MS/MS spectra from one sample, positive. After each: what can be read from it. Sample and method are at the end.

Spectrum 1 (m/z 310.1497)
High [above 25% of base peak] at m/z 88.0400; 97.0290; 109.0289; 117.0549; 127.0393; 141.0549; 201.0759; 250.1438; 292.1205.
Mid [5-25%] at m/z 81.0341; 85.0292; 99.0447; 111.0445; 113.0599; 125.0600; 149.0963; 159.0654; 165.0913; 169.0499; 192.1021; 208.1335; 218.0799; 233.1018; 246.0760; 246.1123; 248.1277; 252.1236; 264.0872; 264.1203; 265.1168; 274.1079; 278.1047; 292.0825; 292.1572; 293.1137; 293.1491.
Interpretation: Ion formula C12H24NO8+; adduct and structure open. Estimated probability 0.97. Retention time: 2.5 min.
Peaks:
81.0341 = C5H5O+
85.0292 = C4H5O2+
97.0290 = C5H5O2+
99.0447 = C5H7O2+
109.0289 = C6H5O2+
111.0445 = C6H7O2+
113.0599 = C6H9O2+
117.0549 = C5H9O3+
125.0600 = C7H9O2+
127.0393 = C6H7O3+
141.0549 = C7H9O3+
149.0963 = C10H13O+
159.0654 = C7H11O4+
165.0913 = C10H13O2+
169.0499 = C8H9O4+
192.1021 = C11H14NO2+
201.0759 = C9H13O5+
233.1018 = C10H17O6+ (loss of C2H7NO2)

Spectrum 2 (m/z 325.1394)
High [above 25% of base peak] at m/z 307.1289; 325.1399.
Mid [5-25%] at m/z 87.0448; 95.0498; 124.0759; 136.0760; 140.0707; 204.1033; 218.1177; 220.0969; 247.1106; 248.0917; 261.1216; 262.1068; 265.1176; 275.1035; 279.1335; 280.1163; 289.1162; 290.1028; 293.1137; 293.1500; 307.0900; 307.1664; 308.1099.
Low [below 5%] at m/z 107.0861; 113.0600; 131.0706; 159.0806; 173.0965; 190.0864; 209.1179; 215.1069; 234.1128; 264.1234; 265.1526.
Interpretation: Ion formula C15H21N2O6+; adduct and structure open. Estimated probability 0.99. Retention time: 2.6 min.
Peaks:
87.0448 = C4H7O2+
95.0498 = C6H7O+
107.0861 = C8H11+
113.0600 = C6H9O2+
124.0759 = C7H10NO+
131.0706 = C6H11O3+
136.0760 = C8H10NO+
140.0707 = C7H10NO2+
159.0806 = C11H11O+
173.0965 = C12H13O+
190.0864 = C11H12NO2+
204.1033 = C12H14NO2+
209.1179 = C12H17O3+
215.1069 = C14H15O2+
218.1177 = C13H16NO2+
220.0969 = C12H14NO3+
234.1128 = C13H16NO3+ (loss of C2H5NO3)
248.0917 = C13H14NO4+ (loss of C2H7NO2)
264.1234 = C14H18NO4+ (loss of CH3NO2)
275.1035 = C14H15N2O4+ (loss of CH6O2)
290.1028 = C15H16NO5+ (loss of H2O + NH3)
293.1137 = C14H17N2O5+ (loss of CH4O)
307.1289 = C15H19N2O5+ (loss of H2O)
325.1399 = C15H21N2O6+ precursor

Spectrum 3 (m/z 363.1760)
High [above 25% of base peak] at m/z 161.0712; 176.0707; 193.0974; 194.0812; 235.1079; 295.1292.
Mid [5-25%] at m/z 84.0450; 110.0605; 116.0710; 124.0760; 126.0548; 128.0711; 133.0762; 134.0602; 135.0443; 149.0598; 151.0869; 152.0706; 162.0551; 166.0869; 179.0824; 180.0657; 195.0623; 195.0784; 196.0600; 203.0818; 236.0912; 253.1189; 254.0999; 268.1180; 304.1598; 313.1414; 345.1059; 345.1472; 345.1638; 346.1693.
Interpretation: C15H27N2O8+; most likely C15H26N2O8 as [M+H]+. No structure assigned. Estimated probability 0.87. Retention time: 2.6 min.
Peaks:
84.0450 = C4H6NO+
110.0605 = C6H8NO+
116.0710 = C5H10NO2+
124.0760 = C7H10NO+
126.0548 = C6H8NO2+
128.0711 = C6H10NO2+
133.0762 = C8H9N2+
134.0602 = C8H8NO+
135.0443 = C8H7O2+
149.0598 = C9H9O2+
151.0869 = C8H11N2O+
152.0706 = C8H10NO2+
161.0712 = C9H9N2O+
162.0551 = C9H8NO2+
166.0869 = C9H12NO2+
176.0707 = C10H10NO2+
179.0824 = C9H11N2O2+
180.0657 = C9H10NO3+
193.0974 = C10H13N2O2+
194.0812 = C10H12NO3+
195.0623 = C5H11N2O6+
235.1079 = C12H15N2O3+
253.1189 = C12H17N2O4+
268.1180 = C13H18NO5+ (loss of C2H9NO3)
295.1292 = C14H19N2O5+ (loss of CH8O3)
313.1414 = C14H21N2O6+ (loss of CH6O2)
Ranked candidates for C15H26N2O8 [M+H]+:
COC(=O)C1(OC)CC(O)C(NC(C)=O)C(C(NC(C)=O)C(C)O)O1 (in silico) 0.13
none of these 0.87

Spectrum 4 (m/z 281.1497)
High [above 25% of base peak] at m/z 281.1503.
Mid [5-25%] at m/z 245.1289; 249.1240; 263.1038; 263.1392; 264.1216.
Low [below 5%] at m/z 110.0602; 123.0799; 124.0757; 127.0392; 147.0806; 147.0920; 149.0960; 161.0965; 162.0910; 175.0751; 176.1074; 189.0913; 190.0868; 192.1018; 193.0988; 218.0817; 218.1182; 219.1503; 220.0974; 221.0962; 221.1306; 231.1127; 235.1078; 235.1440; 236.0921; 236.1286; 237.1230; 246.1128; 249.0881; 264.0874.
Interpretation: Ion formula C14H21N2O4+; adduct and structure open. Estimated probability 0.91. Retention time: 2.6 min.
Peaks:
110.0602 = C6H8NO+
123.0799 = C8H11O+
124.0757 = C7H10NO+
127.0392 = C6H7O3+
147.0806 = C10H11O+
147.0920 = C9H11N2+
149.0960 = C10H13O+
161.0965 = C11H13O+
162.0910 = C10H12NO+
175.0751 = C11H11O2+
176.1074 = C11H14NO+
189.0913 = C12H13O2+ (loss of C2H8N2O2)
190.0868 = C11H12NO2+ (loss of C3H9NO2)
192.1018 = C11H14NO2+ (loss of C3H7NO2)
218.0817 = C12H12NO3+ (loss of C2H9NO)
218.1182 = C13H16NO2+ (loss of CH5NO2)
219.1503 = C13H19N2O+ (loss of CH2O3)
220.0974 = C12H14NO3+ (loss of C2H7NO)
231.1127 = C13H15N2O2+ (loss of CH6O2)
235.1078 = C12H15N2O3+ (loss of C2H6O)
235.1440 = C13H19N2O2+ (loss of CH2O2)
236.0921 = C12H14NO4+ (loss of C2H7N)
236.1286 = C13H18NO3+ (loss of CH3NO)
245.1289 = C14H17N2O2+ (loss of 2 H2O)
246.1128 = C14H16NO3+ (loss of H2O + NH3)
249.1240 = C13H17N2O3+ (loss of CH4O)
263.1392 = C14H19N2O3+ (loss of H2O)
281.1503 = C14H21N2O4+ precursor

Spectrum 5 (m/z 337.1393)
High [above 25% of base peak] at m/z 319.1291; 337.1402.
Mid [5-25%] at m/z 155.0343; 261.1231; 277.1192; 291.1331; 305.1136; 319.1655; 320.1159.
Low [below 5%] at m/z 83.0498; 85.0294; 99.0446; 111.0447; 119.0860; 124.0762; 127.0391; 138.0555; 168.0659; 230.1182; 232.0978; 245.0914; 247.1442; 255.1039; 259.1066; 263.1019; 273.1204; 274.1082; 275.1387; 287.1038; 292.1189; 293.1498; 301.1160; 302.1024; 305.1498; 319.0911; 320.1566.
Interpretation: Ion formula C16H21N2O6+; adduct and structure open. Estimated probability 0.99. Retention time: 2.6 min.
Peaks:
83.0498 = C5H7O+
85.0294 = C4H5O2+
99.0446 = C5H7O2+
111.0447 = C6H7O2+
119.0860 = C9H11+
124.0762 = C7H10NO+
127.0391 = C6H7O3+
138.0555 = C7H8NO2+
155.0343 = C7H7O4+
168.0659 = C8H10NO3+
230.1182 = C14H16NO2+
232.0978 = C13H14NO3+
247.1442 = C14H19N2O2+ (loss of C2H2O4)
259.1066 = C11H17NO6+•
274.1082 = C15H16NO4+ (loss of CH5NO2)
277.1192 = C14H17N2O4+ (loss of C2H4O2)
287.1038 = C15H15N2O4+ (loss of CH6O2)
292.1189 = C15H18NO5+ (loss of CH3NO)
293.1498 = C15H21N2O4+ (loss of CO2)
302.1024 = C16H16NO5+ (loss of H2O + NH3)
305.1136 = C15H17N2O5+ (loss of CH4O)
319.1291 = C16H19N2O5+ (loss of H2O)
337.1402 = C16H21N2O6+ precursor

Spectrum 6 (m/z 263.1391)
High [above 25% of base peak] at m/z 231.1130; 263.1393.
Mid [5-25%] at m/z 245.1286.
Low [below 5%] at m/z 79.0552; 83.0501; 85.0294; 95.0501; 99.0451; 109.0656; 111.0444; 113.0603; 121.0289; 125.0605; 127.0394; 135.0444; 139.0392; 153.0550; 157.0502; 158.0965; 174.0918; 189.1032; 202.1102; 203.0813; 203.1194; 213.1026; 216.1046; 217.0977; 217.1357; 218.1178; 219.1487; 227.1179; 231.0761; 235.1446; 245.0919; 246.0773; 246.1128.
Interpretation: Ion formula C14H19N2O3+; adduct and structure open. Estimated probability 1.00. Retention time: 2.7 min.
Peaks:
111.0444 = C6H7O2+
127.0394 = C6H7O3+
139.0392 = C7H7O3+
189.1032 = C11H13N2O+ (loss of C3H6O2)
203.1194 = C12H15N2O+ (loss of C2H4O2)
213.1026 = C13H13N2O+ (loss of CH6O2)
231.1130 = C13H15N2O2+ (loss of CH4O)
245.1286 = C14H17N2O2+ (loss of H2O)
263.1393 = C14H19N2O3+ precursor

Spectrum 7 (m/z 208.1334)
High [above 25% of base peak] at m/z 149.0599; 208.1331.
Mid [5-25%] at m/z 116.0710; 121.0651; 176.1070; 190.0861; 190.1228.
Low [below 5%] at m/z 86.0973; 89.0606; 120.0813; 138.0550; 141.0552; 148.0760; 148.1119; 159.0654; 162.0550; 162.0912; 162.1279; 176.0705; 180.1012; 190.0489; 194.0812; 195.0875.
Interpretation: Ion formula C12H18NO2+; adduct and structure open. Estimated probability 0.98. Retention time: 2.7 min.
Peaks:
116.0710 = C5H10NO2+ (loss of C7H8)
121.0651 = C8H9O+ (loss of C4H9NO)
148.1119 = C10H14N+ (loss of C2H4O2)
149.0599 = C9H9O2+ (loss of C3H9N)
162.0912 = C10H12NO+ (loss of C2H6O)
162.1279 = C11H16N+ (loss of CH2O2)
176.1070 = C11H14NO+ (loss of CH4O)
190.1228 = C12H16NO+ (loss of H2O)
208.1331 = C12H18NO2+ precursor

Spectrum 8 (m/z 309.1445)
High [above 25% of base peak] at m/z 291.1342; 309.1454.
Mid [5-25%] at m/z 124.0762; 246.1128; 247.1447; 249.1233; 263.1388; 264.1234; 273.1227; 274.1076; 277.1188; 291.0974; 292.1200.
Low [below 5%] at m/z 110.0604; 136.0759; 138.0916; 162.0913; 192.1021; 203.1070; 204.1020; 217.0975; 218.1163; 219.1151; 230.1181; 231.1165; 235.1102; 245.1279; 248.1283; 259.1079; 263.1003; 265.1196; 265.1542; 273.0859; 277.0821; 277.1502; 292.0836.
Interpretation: Ion formula C15H21N2O5+; adduct and structure open. Estimated probability 1.00. Retention time: 2.8 min.
Peaks:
110.0604 = C6H8NO+
124.0762 = C7H10NO+
136.0759 = C8H10NO+
138.0916 = C8H12NO+
162.0913 = C10H12NO+
192.1021 = C11H14NO2+
203.1070 = C13H15O2+
204.1020 = C12H14NO2+
217.0975 = C12H13N2O2+ (loss of C3H8O3)
230.1181 = C14H16NO2+ (loss of CH5NO3)
246.1128 = C14H16NO3+ (loss of CH5NO2)
247.1447 = C14H19N2O2+ (loss of CH2O3)
248.1283 = C14H18NO3+ (loss of CH3NO2)
249.1233 = C13H17N2O3+ (loss of C2H4O2)
259.1079 = C14H15N2O3+ (loss of CH6O2)
264.1234 = C14H18NO4+ (loss of CH3NO)
265.1196 = C13H17N2O4+ (loss of C2H4O)
274.1076 = C15H16NO4+ (loss of H2O + NH3)
277.1188 = C14H17N2O4+ (loss of CH4O)
291.1342 = C15H19N2O4+ (loss of H2O)
292.1200 = C15H18NO5+ (loss of NH3)
309.1454 = C15H21N2O5+ precursor

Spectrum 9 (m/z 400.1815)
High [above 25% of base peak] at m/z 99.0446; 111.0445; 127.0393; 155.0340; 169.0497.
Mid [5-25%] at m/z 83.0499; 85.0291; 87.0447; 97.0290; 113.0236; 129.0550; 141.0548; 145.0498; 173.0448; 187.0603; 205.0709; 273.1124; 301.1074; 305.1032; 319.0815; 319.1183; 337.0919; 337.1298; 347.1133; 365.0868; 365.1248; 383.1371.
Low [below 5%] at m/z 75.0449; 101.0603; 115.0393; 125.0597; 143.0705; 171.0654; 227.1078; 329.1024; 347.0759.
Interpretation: C15H30NO11+; most likely C15H26O11 as [M+NH4]+. No structure assigned. Likely class: Organooxygen compounds. Estimated probability 0.97. Retention time: 2.8 min.
Peaks:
83.0499 = C5H7O+
85.0291 = C4H5O2+
87.0447 = C4H7O2+
97.0290 = C5H5O2+
99.0446 = C5H7O2+
101.0603 = C5H9O2+
111.0445 = C6H7O2+
113.0236 = C5H5O3+
115.0393 = C5H7O3+
125.0597 = C7H9O2+
127.0393 = C6H7O3+
129.0550 = C6H9O3+
141.0548 = C7H9O3+
143.0705 = C7H11O3+
145.0498 = C6H9O4+
155.0340 = C7H7O4+
169.0497 = C8H9O4+
171.0654 = C8H11O4+
173.0448 = C7H9O5+
187.0603 = C8H11O5+
205.0709 = C8H13O6+

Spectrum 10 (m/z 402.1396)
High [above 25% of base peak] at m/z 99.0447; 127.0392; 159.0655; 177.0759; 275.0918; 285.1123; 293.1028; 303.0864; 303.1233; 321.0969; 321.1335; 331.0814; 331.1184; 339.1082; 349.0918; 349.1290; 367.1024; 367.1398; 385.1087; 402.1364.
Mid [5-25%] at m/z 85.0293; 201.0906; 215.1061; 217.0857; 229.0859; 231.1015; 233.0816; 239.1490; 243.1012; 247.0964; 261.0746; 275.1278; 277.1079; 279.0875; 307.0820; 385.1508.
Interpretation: C17H24NO10+; most likely C17H20O10 as [M+NH4]+. No structure assigned. Estimated probability 0.94. Retention time: 2.8 min.
Peaks:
85.0293 = C4H5O2+
99.0447 = C5H7O2+
127.0392 = C6H7O3+
159.0655 = C7H11O4+
177.0759 = C7H13O5+
217.0857 = C13H13O3+
229.0859 = C14H13O3+
231.1015 = C14H15O3+
233.0816 = C13H13O4+
247.0964 = C14H15O4+
275.0918 = C15H15O5+
275.1278 = C16H19O4+
277.1079 = C15H17O5+
279.0875 = C14H15O6+
293.1028 = C15H17O6+
303.0864 = C16H15O6+ (loss of CH9NO4)
307.0820 = C15H15O7+ (loss of C2H9NO3)
321.0969 = C16H17O7+ (loss of CH7NO3)
331.0814 = C17H15O7+ (loss of H9NO3)
339.1082 = C16H19O8+ (loss of CH5NO2)
349.0918 = C17H17O8+ (loss of 2 H2O + NH3)
367.1024 = C17H19O9+ (loss of H2O + NH3)
402.1364 = C17H24NO10+ precursor

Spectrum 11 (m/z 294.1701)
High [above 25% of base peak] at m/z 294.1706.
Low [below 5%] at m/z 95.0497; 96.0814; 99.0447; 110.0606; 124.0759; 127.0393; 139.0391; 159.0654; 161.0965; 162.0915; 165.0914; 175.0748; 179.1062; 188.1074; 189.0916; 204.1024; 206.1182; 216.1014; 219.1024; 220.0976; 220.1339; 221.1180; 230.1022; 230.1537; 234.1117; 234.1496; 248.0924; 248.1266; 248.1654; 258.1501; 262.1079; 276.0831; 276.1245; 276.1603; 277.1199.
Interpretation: Ion formula C16H24NO4+; adduct and structure open. Estimated probability 0.95. Retention time: 2.8 min.
Peaks:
95.0497 = C6H7O+
96.0814 = C6H10N+
99.0447 = C5H7O2+
110.0606 = C6H8NO+
124.0759 = C7H10NO+
127.0393 = C6H7O3+
139.0391 = C7H7O3+
159.0654 = C7H11O4+
161.0965 = C11H13O+
162.0915 = C10H12NO+
165.0914 = C10H13O2+
188.1074 = C12H14NO+
189.0916 = C12H13O2+
204.1024 = C12H14NO2+ (loss of C4H10O2)
206.1182 = C12H16NO2+ (loss of C4H8O2)
219.1024 = C13H15O3+ (loss of C3H9NO)
220.0976 = C12H14NO3+ (loss of C4H10O)
220.1339 = C13H18NO2+ (loss of C3H6O2)
221.1180 = C13H17O3+ (loss of C3H7NO)
234.1496 = C14H20NO2+ (loss of C2H4O2)
248.1654 = C15H22NO2+ (loss of CH2O2)
258.1501 = C16H20NO2+ (loss of 2 H2O)
276.1603 = C16H22NO3+ (loss of H2O)
294.1706 = C16H24NO4+ precursor

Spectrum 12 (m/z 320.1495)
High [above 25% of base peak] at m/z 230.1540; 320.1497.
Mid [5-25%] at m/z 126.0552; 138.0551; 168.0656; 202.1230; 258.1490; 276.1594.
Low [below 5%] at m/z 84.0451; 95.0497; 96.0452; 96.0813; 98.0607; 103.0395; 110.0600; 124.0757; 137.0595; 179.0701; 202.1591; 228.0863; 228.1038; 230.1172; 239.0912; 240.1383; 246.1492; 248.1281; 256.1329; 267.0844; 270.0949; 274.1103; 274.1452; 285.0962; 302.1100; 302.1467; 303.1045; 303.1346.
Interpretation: C17H22NO5+; most likely C17H21NO5 as [M+H]+. No structure assigned. Estimated probability 0.85. Retention time: 2.8 min.
Peaks:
96.0813 = C6H10N+
103.0395 = C4H7O3+
110.0600 = C6H8NO+
126.0552 = C6H8NO2+
138.0551 = C7H8NO2+
168.0656 = C8H10NO3+
202.1230 = C13H16NO+
202.1591 = C14H20N+
230.1540 = C15H20NO+ (loss of C2H2O4)
240.1383 = C16H18NO+ (loss of CH4O4)
246.1492 = C15H20NO2+ (loss of C2H2O3)
258.1490 = C16H20NO2+ (loss of CH2O3)
276.1594 = C16H22NO3+ (loss of CO2)
320.1497 = C17H22NO5+ precursor

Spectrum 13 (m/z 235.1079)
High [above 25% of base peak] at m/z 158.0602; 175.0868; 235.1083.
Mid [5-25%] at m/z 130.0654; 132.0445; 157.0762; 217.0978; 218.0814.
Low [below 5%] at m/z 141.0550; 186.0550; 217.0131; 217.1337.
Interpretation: Ion formula C12H15N2O3+; adduct and structure open. Estimated probability 1.00. Retention time: 2.8 min.
Peaks:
130.0654 = C9H8N+
132.0445 = C8H6NO+
157.0762 = C10H9N2+ (loss of C2H6O3)
158.0602 = C10H8NO+ (loss of C2H7NO2)
175.0868 = C10H11N2O+ (loss of C2H4O2)
217.0978 = C12H13N2O2+ (loss of H2O)
218.0814 = C12H12NO3+ (loss of NH3)
235.1083 = C12H15N2O3+ precursor

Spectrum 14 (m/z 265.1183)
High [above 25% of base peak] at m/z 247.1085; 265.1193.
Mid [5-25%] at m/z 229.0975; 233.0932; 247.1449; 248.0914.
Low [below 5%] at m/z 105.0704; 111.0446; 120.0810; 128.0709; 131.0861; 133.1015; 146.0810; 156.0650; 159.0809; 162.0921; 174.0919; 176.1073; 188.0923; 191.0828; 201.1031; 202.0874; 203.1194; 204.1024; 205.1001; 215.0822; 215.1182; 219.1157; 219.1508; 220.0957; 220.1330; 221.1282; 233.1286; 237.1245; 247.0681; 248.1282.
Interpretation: Ion formula C13H17N2O4+; adduct and structure open. Estimated probability 0.99. Retention time: 2.9 min.
Peaks:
120.0810 = C8H10N+
146.0810 = C6H12NO3+
176.1073 = C11H14NO+ (loss of C2H3NO3)
188.0923 = C8H14NO4+ (loss of C5H3N)
203.1194 = C12H15N2O+ (loss of CH2O3)
229.0975 = C13H13N2O2+ (loss of 2 H2O)
233.0932 = C12H13N2O3+ (loss of CH4O)
237.1245 = C12H17N2O3+ (loss of CO)
247.1085 = C13H15N2O3+ (loss of H2O)
265.1193 = C13H17N2O4+ precursor

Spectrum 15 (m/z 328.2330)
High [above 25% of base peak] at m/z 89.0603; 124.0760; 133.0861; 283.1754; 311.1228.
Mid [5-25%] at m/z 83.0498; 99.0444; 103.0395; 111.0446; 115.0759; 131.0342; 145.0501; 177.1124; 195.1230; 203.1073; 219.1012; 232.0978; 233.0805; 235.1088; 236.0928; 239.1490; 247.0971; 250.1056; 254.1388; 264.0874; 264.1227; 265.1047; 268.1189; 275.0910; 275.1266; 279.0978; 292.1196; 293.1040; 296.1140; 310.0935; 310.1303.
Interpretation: Ion formula C14H34NO7+; adduct and structure open. Likely class: Organooxygen compounds. Estimated probability 0.99. Retention time: 2.9 min.
Peaks:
83.0498 = C5H7O+
89.0603 = C4H9O2+
99.0444 = C5H7O2+
103.0395 = C4H7O3+
111.0446 = C6H7O2+
115.0759 = C6H11O2+
131.0342 = C5H7O4+
133.0861 = C6H13O3+
145.0501 = C6H9O4+
177.1124 = C8H17O4+
195.1230 = C8H19O5+
239.1490 = C10H23O6+ (loss of C4H11NO)
283.1754 = C12H27O7+ (loss of C2H7N)

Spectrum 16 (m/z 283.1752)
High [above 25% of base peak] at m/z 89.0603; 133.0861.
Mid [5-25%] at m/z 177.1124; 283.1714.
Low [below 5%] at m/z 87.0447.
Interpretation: [M+H]+, C12H26O7, OCCOCCOCCOCCOCCOCCO, Hexaethylene glycol [level 2]. Compound class: Organooxygen compounds. Co-elutes with scan 15, which gives this ion as a fragment: possibly formed in the source. Retention time: 2.9 min.
Peaks:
87.0447 = C4H7O2+
89.0603 = C4H9O2+ (*CCOCCO)
133.0861 = C6H13O3+ (*CCOCCOCCO)
177.1124 = C8H17O4+ (*CCOCCOCCOCCO)

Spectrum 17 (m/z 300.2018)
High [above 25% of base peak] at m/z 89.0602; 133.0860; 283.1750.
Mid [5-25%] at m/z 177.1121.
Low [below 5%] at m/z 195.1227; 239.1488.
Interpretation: Hexaethylene glycol, OCCOCCOCCOCCOCCOCCO; C12H26O7, [M+NH4]+. No standard was run. Likely class: Organooxygen compounds. Estimated probability 0.95. Retention time: 2.9 min.
Peaks:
89.0602 = C4H9O2+ (*CCOCCO)
133.0860 = C6H13O3+ (*CCOCCOCCO)
Ranked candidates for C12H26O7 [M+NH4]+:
Hexaethylene glycol, OCCOCCOCCOCCOCCOCCO 0.95
none of these 0.05

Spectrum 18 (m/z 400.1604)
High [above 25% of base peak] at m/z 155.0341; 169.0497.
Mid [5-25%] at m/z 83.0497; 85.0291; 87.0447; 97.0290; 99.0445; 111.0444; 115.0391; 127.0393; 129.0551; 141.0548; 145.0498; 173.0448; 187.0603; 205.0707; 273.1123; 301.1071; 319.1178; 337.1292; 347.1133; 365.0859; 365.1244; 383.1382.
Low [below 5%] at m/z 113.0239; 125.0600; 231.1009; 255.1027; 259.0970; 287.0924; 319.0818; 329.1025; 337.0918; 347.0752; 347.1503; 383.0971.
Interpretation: C18H26NO9+; most likely C18H22O9 as [M+NH4]+. No structure assigned. Estimated probability 0.98. Retention time: 2.9 min.
Peaks:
83.0497 = C5H7O+
85.0291 = C4H5O2+
87.0447 = C4H7O2+
97.0290 = C5H5O2+
99.0445 = C5H7O2+
111.0444 = C6H7O2+
113.0239 = C5H5O3+
115.0391 = C5H7O3+
125.0600 = C7H9O2+
127.0393 = C6H7O3+
129.0551 = C6H9O3+
141.0548 = C7H9O3+
145.0498 = C6H9O4+
155.0341 = C7H7O4+
169.0497 = C8H9O4+
173.0448 = C7H9O5+
187.0603 = C8H11O5+
205.0707 = C8H13O6+
259.0970 = C15H15O4+
273.1123 = C16H17O4+
301.1071 = C17H17O5+ (loss of CH9NO4)
319.0818 = C16H15O7+ (loss of C2H11NO2)
319.1178 = C17H19O6+ (loss of CH7NO3)
329.1025 = C18H17O6+ (loss of H9NO3)
337.0918 = C16H17O8+ (loss of C2H9NO)
337.1292 = C17H21O7+ (loss of CH5NO2)
347.1133 = C18H19O7+ (loss of 2 H2O + NH3)
365.1244 = C18H21O8+ (loss of H2O + NH3)

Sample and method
Source given for the study: environmental samples
Instrument: Q Exactive
Study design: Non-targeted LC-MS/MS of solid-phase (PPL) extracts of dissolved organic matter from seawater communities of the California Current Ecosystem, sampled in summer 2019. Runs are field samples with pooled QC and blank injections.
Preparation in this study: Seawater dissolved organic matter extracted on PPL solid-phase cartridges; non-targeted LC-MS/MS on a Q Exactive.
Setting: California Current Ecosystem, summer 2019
Extract: PPL solid-phase extraction
Material: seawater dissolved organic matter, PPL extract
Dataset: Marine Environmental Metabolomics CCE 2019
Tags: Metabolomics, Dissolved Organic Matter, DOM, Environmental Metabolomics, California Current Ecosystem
